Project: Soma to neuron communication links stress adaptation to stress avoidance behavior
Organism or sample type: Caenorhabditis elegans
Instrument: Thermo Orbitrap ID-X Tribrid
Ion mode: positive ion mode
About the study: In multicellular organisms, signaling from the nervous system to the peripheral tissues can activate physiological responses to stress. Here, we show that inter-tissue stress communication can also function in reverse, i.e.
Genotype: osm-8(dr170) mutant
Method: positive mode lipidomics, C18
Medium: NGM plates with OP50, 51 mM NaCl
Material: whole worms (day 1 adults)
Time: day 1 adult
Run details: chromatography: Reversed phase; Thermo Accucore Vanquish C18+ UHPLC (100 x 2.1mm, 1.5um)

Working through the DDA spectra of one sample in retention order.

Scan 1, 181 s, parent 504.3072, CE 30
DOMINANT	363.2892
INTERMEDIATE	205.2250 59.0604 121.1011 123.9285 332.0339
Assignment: LPE 20:3, C25H46NO7P, [M+H]+; lysophosphatidylethanolamine by its class-specific fragments.
Assigned peaks: 121.1011 = C9H13+ | 363.2892 = C23H39O3+

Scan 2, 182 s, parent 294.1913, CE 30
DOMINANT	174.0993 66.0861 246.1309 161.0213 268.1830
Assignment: Not annotated.

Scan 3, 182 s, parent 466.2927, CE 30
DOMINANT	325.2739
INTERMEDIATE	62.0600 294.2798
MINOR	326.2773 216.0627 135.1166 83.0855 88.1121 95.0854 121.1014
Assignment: Level 3: LPE 17:1 | C22H44NO7P | [M+H]+.
Assigned peaks: 62.0600 = C2H8NO+ | 216.0627 = C5H15NO6P+ | 325.2739 = C20H37O3+

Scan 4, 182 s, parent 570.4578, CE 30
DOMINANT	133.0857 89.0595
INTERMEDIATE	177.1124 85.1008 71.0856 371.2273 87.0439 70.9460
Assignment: Likely formula C29H60O9 ([M+NH4]+, ion C29H64NO9+). Likely class: Organooxygen compounds. Confidence 0.93.
Assigned peaks: 71.0856 = C5H11+ | 85.1008 = C6H13+ | 87.0439 = C4H7O2+ | 89.0595 = C4H9O2+ | 133.0857 = C6H13O3+ | 177.1124 = C8H17O4+ | 371.2273 = C16H35O9+
Candidates for C29H60O9 [M+NH4]+, with the chance of each: 0.26 CCCCCCCCCCCC(C)OCCOCCOCCOCCOCCOCCOCCOCCO | 0.14 CCCCCCCCCCCCCOCCOCCOCCOCCOCCOCCOCCOCCO | 0.04 CCCCCCCCCCC(CC)OCCOCCOCCOCCOCCOCCOCCOCCO (in silico) | 0.03 CCCCCCC(CCCCCC)OCCOCCOCCOCCOCCOCCOCCOCCO (in silico) | 0.53 none of these

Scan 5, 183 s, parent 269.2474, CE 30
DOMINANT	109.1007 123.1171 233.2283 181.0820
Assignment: Ion formula C17H33O2+; adduct and structure open. Confidence 0.98.
Assigned peaks: 109.1007 = C8H13+ | 123.1171 = C9H15+

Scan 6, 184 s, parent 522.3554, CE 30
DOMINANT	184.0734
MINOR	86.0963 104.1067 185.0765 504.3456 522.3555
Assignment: Ion formula C26H53NO7P+; adduct and structure open. Confidence 1.00.
Assigned peaks: 184.0734 = C5H15NO4P+ | 522.3555 = precursor

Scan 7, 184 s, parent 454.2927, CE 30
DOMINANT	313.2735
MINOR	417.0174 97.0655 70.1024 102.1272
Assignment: [M+H]+ of LPE 16:0, C21H44NO7P (rule-based lipid annotation).
Assigned peaks: 97.0655 = C6H9O+ | 102.1272 = C6H16N+ | 313.2735 = C19H37O3+

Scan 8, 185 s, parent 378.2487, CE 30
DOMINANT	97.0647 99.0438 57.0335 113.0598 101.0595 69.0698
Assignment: Ion formula C18H36NO7+; adduct and structure open. Confidence 0.90.
Assigned peaks: 57.0335 = C3H5O+ | 69.0698 = C5H9+ | 97.0647 = C6H9O+ | 99.0438 = C5H7O2+ | 101.0595 = C5H9O2+ | 113.0598 = C6H9O2+

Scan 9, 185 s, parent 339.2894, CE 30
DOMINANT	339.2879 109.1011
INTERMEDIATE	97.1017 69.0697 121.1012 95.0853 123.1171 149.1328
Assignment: Ion formula C21H39O3+; adduct and structure open. May be an in-source fragment. Confidence 1.00.
Assigned peaks: 69.0697 = C5H9+ | 95.0853 = C7H11+ | 97.1017 = C7H13+ | 109.1011 = C8H13+ | 121.1012 = C9H13+ | 123.1171 = C9H15+ | 149.1328 = C11H17+ | 339.2879 = precursor

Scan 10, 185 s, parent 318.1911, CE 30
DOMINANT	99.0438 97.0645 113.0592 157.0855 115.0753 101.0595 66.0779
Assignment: Likely formula C15H24O6 ([M+NH4]+, ion C15H28NO6+). Confidence 0.90.
Assigned peaks: 97.0645 = C6H9O+ | 99.0438 = C5H7O2+ | 101.0595 = C5H9O2+ | 113.0592 = C6H9O2+ | 115.0753 = C6H11O2+ | 157.0855 = C8H13O3+

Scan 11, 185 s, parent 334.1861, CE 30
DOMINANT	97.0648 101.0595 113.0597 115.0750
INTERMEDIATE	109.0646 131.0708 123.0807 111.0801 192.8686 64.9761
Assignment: Ion formula C15H28NO7+; adduct and structure open. Confidence 0.97.
Assigned peaks: 97.0648 = C6H9O+ | 101.0595 = C5H9O2+ | 109.0646 = C7H9O+ | 111.0801 = C7H11O+ | 113.0597 = C6H9O2+ | 115.0750 = C6H11O2+ | 123.0807 = C8H11O+ | 131.0708 = C6H11O3+

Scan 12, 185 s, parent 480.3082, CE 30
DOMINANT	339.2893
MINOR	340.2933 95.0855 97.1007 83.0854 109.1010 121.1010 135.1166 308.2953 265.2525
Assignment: LPE 18:1, C23H46NO7P, [M+H]+; lysophosphatidylethanolamine by its class-specific fragments. The chain is known only by its carbons and double bonds.
Assigned peaks: 95.0855 = C7H11+ | 339.2893 = C21H39O3+

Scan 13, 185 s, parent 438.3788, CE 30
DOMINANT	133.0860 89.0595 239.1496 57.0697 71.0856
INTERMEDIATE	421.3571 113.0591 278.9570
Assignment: Likely formula C23H48O6 ([M+NH4]+, ion C23H52NO6+). Likely class: Organooxygen compounds. Confidence 0.96.
Assigned peaks: 57.0697 = C4H9+ | 71.0856 = C5H11+ | 113.0591 = C6H9O2+
Candidates for C23H48O6 [M+NH4]+, with the chance of each: 0.30 2-[2-[2-[2-(2-tridecoxyethoxy)ethoxy]ethoxy]ethoxy]ethanol, CCCCCCCCCCCCCOCCOCCOCCOCCOCCO | 0.70 none of these

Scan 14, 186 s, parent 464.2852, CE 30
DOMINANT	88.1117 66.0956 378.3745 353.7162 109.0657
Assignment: No confident match or formula.

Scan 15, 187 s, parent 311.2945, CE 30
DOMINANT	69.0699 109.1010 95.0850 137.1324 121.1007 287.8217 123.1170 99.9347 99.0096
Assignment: Ion formula C20H39O2+; adduct and structure open. Confidence 0.94.
Assigned peaks: 69.0699 = C5H9+ | 95.0850 = C7H11+ | 109.1010 = C8H13+ | 121.1007 = C9H13+ | 123.1170 = C9H15+ | 137.1324 = C10H17+

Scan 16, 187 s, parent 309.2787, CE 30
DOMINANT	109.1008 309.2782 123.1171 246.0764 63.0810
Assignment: Ion formula C20H37O2+; adduct and structure open. Confidence 0.97.
Assigned peaks: 109.1008 = C8H13+ | 123.1171 = C9H15+ | 309.2782 = precursor
Candidates for C20H36O2 [M+H]+, with the chance of each: 0.09 CCCC(CO)OC1CC(C)(C)C2CCC3(C)CCCC12C3 | 0.04 CC(C)=CCCC(C)=CCC(CO)C(C)(O)CCC=C(C)C | 0.87 none of these

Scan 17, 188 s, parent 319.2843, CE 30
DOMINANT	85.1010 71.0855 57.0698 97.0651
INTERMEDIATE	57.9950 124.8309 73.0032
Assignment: Likely formula C18H38O4 ([M+H]+, ion C18H39O4+). Confidence 0.96.
Assigned peaks: 57.0698 = C4H9+ | 71.0855 = C5H11+ | 85.1010 = C6H13+ | 97.0651 = C6H9O+

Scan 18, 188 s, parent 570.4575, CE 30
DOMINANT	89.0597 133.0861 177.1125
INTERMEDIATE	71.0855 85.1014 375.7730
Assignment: Likely formula C29H60O9 ([M+NH4]+, ion C29H64NO9+). Confidence 0.92.
Assigned peaks: 71.0855 = C5H11+ | 85.1014 = C6H13+ | 89.0597 = C4H9O2+ | 133.0861 = C6H13O3+ | 177.1125 = C8H17O4+
Candidates for C29H60O9 [M+NH4]+, with the chance of each: 0.26 CCCCCCCCCCCC(C)OCCOCCOCCOCCOCCOCCOCCOCCO | 0.14 CCCCCCCCCCCCCOCCOCCOCCOCCOCCOCCOCCOCCO | 0.04 CCCCCCCCCCC(CC)OCCOCCOCCOCCOCCOCCOCCOCCO (in silico) | 0.03 CCCCCCC(CCCCCC)OCCOCCOCCOCCOCCOCCOCCOCCO (in silico) | 0.53 none of these

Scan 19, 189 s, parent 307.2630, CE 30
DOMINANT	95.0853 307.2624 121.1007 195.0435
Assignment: Ion formula C20H35O2+; adduct and structure open. Confidence 0.99.
Assigned peaks: 95.0853 = C7H11+ | 121.1007 = C9H13+ | 307.2624 = precursor
Candidates for C20H34O2 [M+H]+, with the chance of each: 0.06 2,16-Kauranediol, CC1(C)CC(O)CC2(C)C1CCC13CC(CCC12)C(C)(O)C3 | 0.04 CC(O)C1CCC2C3CCC4C(CCC4(C)O)C3CCC12C | 0.90 none of these

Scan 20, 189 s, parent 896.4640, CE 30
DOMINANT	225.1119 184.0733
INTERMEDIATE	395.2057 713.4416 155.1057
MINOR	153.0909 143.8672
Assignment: Not annotated.

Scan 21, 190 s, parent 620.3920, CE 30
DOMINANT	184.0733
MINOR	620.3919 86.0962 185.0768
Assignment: Ion formula C31H59NO9P+; adduct and structure open. Likely class: Glycerophospholipids. Confidence 0.97.
Assigned peaks: 184.0733 = C5H15NO4P+ | 620.3919 = precursor

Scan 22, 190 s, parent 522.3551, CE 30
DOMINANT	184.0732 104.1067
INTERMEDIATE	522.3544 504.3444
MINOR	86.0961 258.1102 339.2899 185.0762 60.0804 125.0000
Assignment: [M+H]+ of LPC 18:1, C26H52NO7P (rule-based lipid annotation).
Assigned peaks: 86.0961 = C5H12N+ | 104.1067 = C5H14NO+ | 184.0732 = C5H15NO4P+ | 504.3444 = C26H51NO6P+ (H2O lost) | 522.3544 = precursor

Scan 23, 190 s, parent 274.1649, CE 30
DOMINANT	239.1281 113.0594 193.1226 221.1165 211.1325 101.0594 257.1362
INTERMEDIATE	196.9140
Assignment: Likely formula C13H20O5 ([M+NH4]+, ion C13H24NO5+). Confidence 0.94.
Assigned peaks: 101.0594 = C5H9O2+ | 113.0594 = C6H9O2+ | 193.1226 = C12H17O2+ (CH7NO3 lost) | 211.1325 = C12H19O3+ (CH5NO2 lost) | 221.1165 = C13H17O3+ (2 H2O + NH3 lost) | 239.1281 = C13H19O4+ (H2O + NH3 lost)
Candidates for C13H20O5 [M+NH4]+, with the chance of each: 0.19 CC1CC(C)(C2OC(=O)C(C)C(O)C2C)OC1=O | 0.08 CC(=O)C1(C)CC2(O)CC(C)(C(C)=O)OC2(C)O1 | 0.73 none of these

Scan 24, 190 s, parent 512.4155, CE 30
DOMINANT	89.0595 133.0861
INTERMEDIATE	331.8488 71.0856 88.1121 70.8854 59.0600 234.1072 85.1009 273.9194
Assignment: Ion formula C26H58NO8+; adduct and structure open. Confidence 0.96.
Assigned peaks: 71.0856 = C5H11+ | 85.1009 = C6H13+ | 89.0595 = C4H9O2+ | 133.0861 = C6H13O3+

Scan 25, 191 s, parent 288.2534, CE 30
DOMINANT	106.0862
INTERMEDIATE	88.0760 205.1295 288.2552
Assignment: Ion formula C16H34NO3+; adduct and structure open. Confidence 1.00.
Assigned peaks: 88.0760 = C4H10NO+ | 106.0862 = C4H12NO2+ | 288.2552 = precursor
Candidates for C16H33NO3 [M+H]+, with the chance of each: 0.32 Lauryl diethanolamide, CCCCCCCCCCCC(=O)N(CCO)CCO | 0.68 none of these

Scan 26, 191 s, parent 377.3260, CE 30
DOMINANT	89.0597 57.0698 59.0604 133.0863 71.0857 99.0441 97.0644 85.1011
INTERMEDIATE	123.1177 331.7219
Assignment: Likely formula C21H44O5 ([M+H]+, ion C21H45O5+). Confidence 0.94.
Assigned peaks: 57.0698 = C4H9+ | 71.0857 = C5H11+ | 85.1011 = C6H13+ | 97.0644 = C6H9O+ | 99.0441 = C5H7O2+
Candidates for C21H44O5 [M+H]+, with the chance of each: 0.48 2-[2-[2-(2-tridecoxyethoxy)ethoxy]ethoxy]ethanol, CCCCCCCCCCCCCOCCOCCOCCOCCO | 0.52 none of these

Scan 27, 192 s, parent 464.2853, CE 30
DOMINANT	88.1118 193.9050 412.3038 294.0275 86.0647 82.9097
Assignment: No confident match or formula.

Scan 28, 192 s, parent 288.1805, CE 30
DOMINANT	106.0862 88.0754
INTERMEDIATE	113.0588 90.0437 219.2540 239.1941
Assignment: Ion formula C14H26NO5+; adduct and structure open. Confidence 0.97.
Assigned peaks: 88.0754 = C4H10NO+ | 106.0862 = C4H12NO2+ | 113.0588 = C6H9O2+

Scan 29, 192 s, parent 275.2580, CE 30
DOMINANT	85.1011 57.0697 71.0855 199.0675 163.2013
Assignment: Ion formula C16H35O3+; adduct and structure open. Confidence 0.97.
Assigned peaks: 57.0697 = C4H9+ | 71.0855 = C5H11+ | 85.1011 = C6H13+

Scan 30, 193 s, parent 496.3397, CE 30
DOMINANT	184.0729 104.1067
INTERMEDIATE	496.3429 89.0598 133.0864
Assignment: Ion formula C24H51NO7P+; adduct and structure open. May be an in-source fragment. Confidence 0.99.
Assigned peaks: 104.1067 = C5H14NO+ | 184.0729 = C5H15NO4P+ | 496.3429 = precursor

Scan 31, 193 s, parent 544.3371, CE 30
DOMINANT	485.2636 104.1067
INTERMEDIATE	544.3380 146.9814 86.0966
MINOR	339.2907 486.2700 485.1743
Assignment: Lipid LPC 18:1 (C26H52NO7P, [M+Na]+), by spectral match.
Assigned peaks: 86.0966 = C5H12N+ | 104.1067 = C5H14NO+ | 146.9814 = C2H5NaO4P+ | 485.2636 = C23H43NaO7P+ (C3H9N lost) | 544.3380 = precursor

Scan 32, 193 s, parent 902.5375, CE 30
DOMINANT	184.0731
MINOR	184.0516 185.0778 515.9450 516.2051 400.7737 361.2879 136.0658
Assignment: No confident match or formula.

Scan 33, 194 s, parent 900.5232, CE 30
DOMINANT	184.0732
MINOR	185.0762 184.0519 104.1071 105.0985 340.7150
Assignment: No annotation.

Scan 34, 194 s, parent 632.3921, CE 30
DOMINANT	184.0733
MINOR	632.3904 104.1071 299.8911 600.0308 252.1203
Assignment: Ion formula C32H59NO9P+; adduct and structure open. Confidence 0.93.
Assigned peaks: 184.0733 = C5H15NO4P+ | 632.3904 = precursor

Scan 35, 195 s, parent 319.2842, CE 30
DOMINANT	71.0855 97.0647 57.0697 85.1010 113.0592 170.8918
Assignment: Likely formula C18H38O4 ([M+H]+, ion C18H39O4+). Confidence 0.95.
Assigned peaks: 57.0697 = C4H9+ | 71.0855 = C5H11+ | 85.1010 = C6H13+ | 97.0647 = C6H9O+ | 113.0592 = C6H9O2+

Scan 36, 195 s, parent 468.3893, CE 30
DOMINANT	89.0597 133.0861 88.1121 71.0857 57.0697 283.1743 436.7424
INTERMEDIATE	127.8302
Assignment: Ion formula C24H54NO7+; adduct and structure open. Confidence 0.97.
Assigned peaks: 57.0697 = C4H9+ | 71.0857 = C5H11+ | 283.1743 = C12H27O7+

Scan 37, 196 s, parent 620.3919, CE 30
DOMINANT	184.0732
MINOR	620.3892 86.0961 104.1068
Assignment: Ion formula C31H59NO9P+; adduct and structure open. Confidence 0.97.
Assigned peaks: 184.0732 = C5H15NO4P+ | 620.3892 = precursor

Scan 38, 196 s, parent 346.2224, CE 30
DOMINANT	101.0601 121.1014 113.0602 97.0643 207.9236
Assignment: Ion formula C17H32NO6+; adduct and structure open. Confidence 0.92.
Assigned peaks: 97.0643 = C6H9O+ | 101.0601 = C5H9O2+ | 113.0602 = C6H9O2+ | 121.1014 = C9H13+
